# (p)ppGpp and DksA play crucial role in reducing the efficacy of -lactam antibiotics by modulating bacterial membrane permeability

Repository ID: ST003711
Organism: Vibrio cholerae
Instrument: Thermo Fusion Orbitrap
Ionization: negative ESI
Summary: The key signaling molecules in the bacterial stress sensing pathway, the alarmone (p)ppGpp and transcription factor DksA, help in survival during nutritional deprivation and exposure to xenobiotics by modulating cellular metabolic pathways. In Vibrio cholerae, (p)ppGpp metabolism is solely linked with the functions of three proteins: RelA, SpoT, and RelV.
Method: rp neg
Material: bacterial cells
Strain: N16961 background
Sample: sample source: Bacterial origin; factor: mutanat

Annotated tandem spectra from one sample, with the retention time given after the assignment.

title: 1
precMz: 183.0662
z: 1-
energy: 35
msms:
  85.8840: 16
  89.8951: 13
  91.8676: 16
  110.0368: 27  # C6H6O2-•
  121.0654: 48  # C8H9O- loss of CH2O3
  124.0525: 24  # C7H8O2-•
  139.0762: 100  # C8H11O2- loss of CO2
ID: C9H11O4-; most likely C9H12O4 as [M-H]-. No structure assigned. Retention time: 6.1 min.

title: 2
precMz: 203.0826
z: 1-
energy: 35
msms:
  74.0243: 45  # C2H4NO2-
  83.0810: 19
  83.9492: 29
  116.0500: 100  # C8H6N- loss of C3H5NO2
  135.1633: 21
  149.9315: 23
  186.0540: 23
ID: C11H11N2O2-; most likely C11H12N2O2 as [M-H]-. No structure assigned. Likely class: Indoles and derivatives. Retention time: 5.4 min.
Ranked candidates for C11H12N2O2 [M-H]-: Tryptophan, NC(Cc1c[nH]c2ccccc12)C(=O)O, p=0.49; not listed, p=0.51

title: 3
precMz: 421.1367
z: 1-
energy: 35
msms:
  88.9083: 3
  118.1231: 3
  130.8913: 2
  136.9917: 2
  151.9232: 3
  212.0825: 12  # C12H10N3O-
  233.8414: 3
  240.0659: 4
  255.0884: 100  # C13H11N4O2-
  256.0922: 3
  280.6980: 3
  286.7052: 3
  375.1309: 7  # C17H19N4O6- loss of CH2O2
  395.3658: 3
  396.2379: 3
ID: The ion is C18H21N4O8-. Likely class: Pteridines and derivatives. Retention time: 7.2 min.

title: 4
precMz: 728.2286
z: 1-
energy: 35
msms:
  61.9879: 3
  102.0554: 8  # C4H8NO2-
  120.0450: 5  # C7H6NO-
  128.0350: 100  # C5H6NO3-
  132.0129: 2
  133.0513: 3
  146.0455: 40  # C5H8NO4-
  159.9931: 2
  163.0510: 3
  164.0350: 20  # C8H6NO3-
  176.0574: 38  # C7H6N5O-
  195.0761: 5
  213.0670: 5  # C12H9N2O2-
  213.0878: 4
  231.0778: 5  # C12H11N2O3-
  234.0667: 3
  239.0674: 11
  249.0876: 4
  257.0776: 10  # C10H13N2O6-
  275.0671: 33  # C13H11N2O5-
  275.0875: 10  # C10H15N2O7-
  287.0901: 3
  293.0779: 3
  396.9930: 3
  403.0709: 3
  441.3159: 2
  452.1327: 9
  551.1652: 4
  581.1730: 3
  599.1841: 4  # C25H27N8O10-
  617.2417: 3
  665.5763: 3
  673.7736: 2
  696.5421: 2
  710.2173: 8  # C30H32N9O12- loss of H2O
  728.2275: 67  # C30H34N9O13- precursor
ID: C30H34N9O13-; most likely C30H35N9O13 as [M-H]-. No structure assigned. Likely class: Carboxylic acids and derivatives. Retention time: 5.3 min.

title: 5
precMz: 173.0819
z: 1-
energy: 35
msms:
  51.0000: 4
  57.0342: 7  # C3H5O-
  81.8692: 4
  83.0499: 21  # C5H7O- loss of C3H6O3
  104.9534: 6
  105.0473: 5
  109.0653: 6  # C7H9O- loss of CH2O2 + H2O
  111.0812: 100  # C7H11O- loss of CH2O3
  126.8996: 5
  129.0916: 7  # C7H13O2- loss of CO2
  149.9783: 5
  149.9846: 6
  149.9983: 5
  173.0814: 25  # C8H13O4- precursor
ID: C8H14O4, seen as [M-H]-. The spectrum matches Suberic acid, O=C(O)CCCCCCC(=O)O (MSI level 2). Lipid shorthand: FA 8:1;O2. The isomer Diethyl succinate (CCOC(=O)CCC(=O)OCC) fits about as well. Compound class: Lipids and lipid-like molecules / Fatty Acyls. Retention time: 7.8 min.

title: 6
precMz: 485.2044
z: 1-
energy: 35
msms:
  61.9880: 6
  100.0400: 8  # C4H6NO2-
  103.0917: 4
  109.0290: 10  # C6H5O2-
  111.0148: 4
  129.9753: 7
  167.0497: 4  # C12H7O-
  174.0556: 8  # C10H8NO2-
  191.0820: 6  # C10H11N2O2-
  192.0663: 16  # C10H10NO3-
  199.0172: 4
  266.1510: 35  # C13H20N3O3-
  292.1303: 12  # C14H18N3O4-
  292.1665: 11  # C15H22N3O3-
  294.1463: 8  # C14H20N3O4-
  305.1618: 22  # C15H21N4O3-
  331.1774: 11  # C17H23N4O3-
  349.1877: 86  # C17H25N4O4-
  350.1919: 5
  384.1549: 5  # C20H22N3O5-
  399.2436: 4
  441.1764: 5  # C22H25N4O6- loss of C2H4O
  467.1937: 6  # C24H27N4O6- loss of H2O
  485.2037: 100  # C24H29N4O7- precursor
ID: C24H29N4O7-; most likely C24H30N4O7 as [M-H]-. No structure assigned. Likely class: Benzene and substituted derivatives. Retention time: 8.1 min.
Ranked candidates for C24H30N4O7 [M-H]-: CC1OC(c2cccc(O)c2O)=NC1C(=O)NCCCNCCCNC(=O)c1cccc(O)c1O (in silico), p=0.22; CC1OC(c2ccc(O)c(O)c2)=NC1C(=O)NCCCNCCCNC(=O)c1cccc(O)c1O, p=0.05; not listed, p=0.73

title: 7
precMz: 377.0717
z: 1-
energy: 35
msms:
  88.9541: 5
  135.0309: 67  # C5H3N4O-
  149.0466: 55  # C6H5N4O-
  177.0414: 100  # C7H5N4O2-
  249.0633: 8  # C10H9N4O4-
  262.8223: 7
  267.0735: 14  # C10H11N4O5-
  308.1752: 7
  309.0837: 61  # C12H13N4O6- loss of CHNaO2
  339.3769: 8
ID: C13H14N4NaO8-; most likely C12H14N4O6 as [M-H+HCOONa]-. No structure assigned. This ion alone may not settle the call. Retention time: 5.2 min.

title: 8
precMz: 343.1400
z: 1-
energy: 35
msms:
  59.0135: 14  # C2H3O2-
  61.0347: 6
  61.9878: 26
  71.0133: 13  # C3H3O2-
  73.0290: 22  # C3H5O2-
  77.8916: 6
  85.0292: 15  # C4H5O2-
  89.0236: 8  # C3H5O3-
  100.8503: 6
  101.0242: 34  # C4H5O3-
  113.0238: 6  # C5H5O3-
  160.1331: 5
  163.0609: 46  # C6H11O5-
  217.1302: 6
  222.7600: 6
  297.1339: 100  # C15H21O6- loss of CH2O2
  301.3020: 7
  318.8847: 6
ID: The ion is C16H23O8-. Retention time: 8.1 min.

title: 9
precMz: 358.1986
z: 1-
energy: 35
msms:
  61.9879: 5
  74.0243: 5  # C2H4NO2-
  112.0399: 14  # C5H6NO2-
  114.0556: 8  # C5H8NO2-
  116.0713: 24  # C5H10NO2-
  127.0507: 9  # C5H7N2O2-
  128.0351: 19  # C5H6NO3-
  130.0871: 48  # C6H12NO2-
  145.0613: 9  # C5H9N2O3-
  146.0455: 4  # C5H8NO4-
  165.1028: 9  # C9H13N2O-
  179.1182: 4  # C10H15N2O-
  183.1135: 10  # C9H15N2O2-
  185.1656: 37  # C10H21N2O-
  197.1293: 9  # C10H17N2O2-
  209.0928: 39  # C10H13N2O3-
  223.1087: 19  # C11H15N2O3-
  227.1038: 16  # C10H15N2O4-
  229.1554: 35  # C11H21N2O3-
  241.1187: 8  # C11H17N2O4-
  296.1977: 11  # C15H26N3O3- loss of CH2O3
  340.1872: 33  # C16H26N3O5- loss of H2O
  358.1981: 100  # C16H28N3O6- precursor
ID: C16H28N3O6-; most likely C16H29N3O6 as [M-H]-. No structure assigned. Likely class: Carboxylic acids and derivatives. Retention time: 7.2 min.
Ranked candidates for C16H29N3O6 [M-H]-: Glu-Val-Ile, CCC(C)C(NC(=O)C(NC(=O)C(N)CCC(=O)O)C(C)C)C(=O)O, p=0.10; Glu-Val-Leu, CC(C)CC(NC(=O)C(NC(=O)C(N)CCC(=O)O)C(C)C)C(=O)O, p=0.10; not listed, p=0.80

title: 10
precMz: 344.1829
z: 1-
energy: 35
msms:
  61.9880: 6
  74.0244: 6  # C2H4NO2-
  88.1038: 3
  88.8937: 4
  97.9165: 3
  112.0400: 9  # C5H6NO2-
  114.0555: 14  # C5H8NO2-
  116.0714: 65  # C5H10NO2-
  127.0506: 4  # C5H7N2O2-
  128.0350: 24  # C5H6NO3-
  139.0872: 4  # C7H11N2O-
  145.0616: 5  # C5H9N2O3-
  165.1029: 13  # C9H13N2O-
  171.1500: 27  # C9H19N2O-
  183.1137: 21  # C9H15N2O2-
  208.9367: 4
  209.0931: 53  # C10H13N2O3-
  215.1400: 33  # C10H19N2O3-
  227.1032: 21  # C10H15N2O4-
  282.1823: 7  # C14H24N3O3- loss of CH2O3
  326.1720: 34  # C15H24N3O5- loss of H2O
  344.1825: 100  # C15H26N3O6- precursor
ID: C15H26N3O6-; most likely C15H27N3O6 as [M-H]-. No structure assigned. Likely class: Carboxylic acids and derivatives. Retention time: 6.1 min.

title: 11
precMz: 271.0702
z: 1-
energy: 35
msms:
  53.9393: 8
  74.0243: 15  # C2H4NO2-
  116.0500: 45  # C8H6N-
  130.0655: 10  # C9H8N-
  142.0659: 19  # C10H8N-
  159.0925: 16  # C10H11N2-
  203.0821: 100  # C11H11N2O2- loss of CHNaO2
  225.0643: 25  # C11H10N2NaO2- loss of CH2O2
ID: The ion is C12H12N2NaO4-. This ion alone may not settle the call. Retention time: 5.4 min.

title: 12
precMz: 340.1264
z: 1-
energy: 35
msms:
  61.9879: 4
  63.9922: 4
  68.9154: 4
  94.8611: 3
  146.9657: 4
  151.1225: 4
  162.0782: 100  # C7H8N5-
ID: The ion is C13H18N5O6-. Retention time: 5.9 min.
Ranked candidates for C12H17N5O4 [M+HCOO]-: N6,N6-Dimethyladenosine, CN(C)c1ncnc2c1ncn2C1OC(CO)C(O)C1O, p=0.14; not listed, p=0.86

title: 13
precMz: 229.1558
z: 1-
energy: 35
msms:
  72.9207: 11
  73.0078: 12
  96.0653: 11
  130.0869: 35  # C6H12NO2- loss of C5H9NO
  138.9643: 22
  139.9639: 12
  154.9597: 14
  185.1653: 45  # C10H21N2O- loss of CO2
  229.1557: 100  # C11H21N2O3- precursor
ID: C11H21N2O3-; most likely C11H22N2O3 as [M-H]-. No structure assigned. Likely class: Carboxylic acids and derivatives. Retention time: 5.9 min.
Ranked candidates for C11H22N2O3 [M-H]-: Valylleucine, CC(C)CC(NC(=O)C(N)C(C)C)C(=O)O, p=0.19; ValylIsoleucine, CCC(C)C(NC(=O)C(N)C(C)C)C(=O)O, p=0.10; not listed, p=0.71
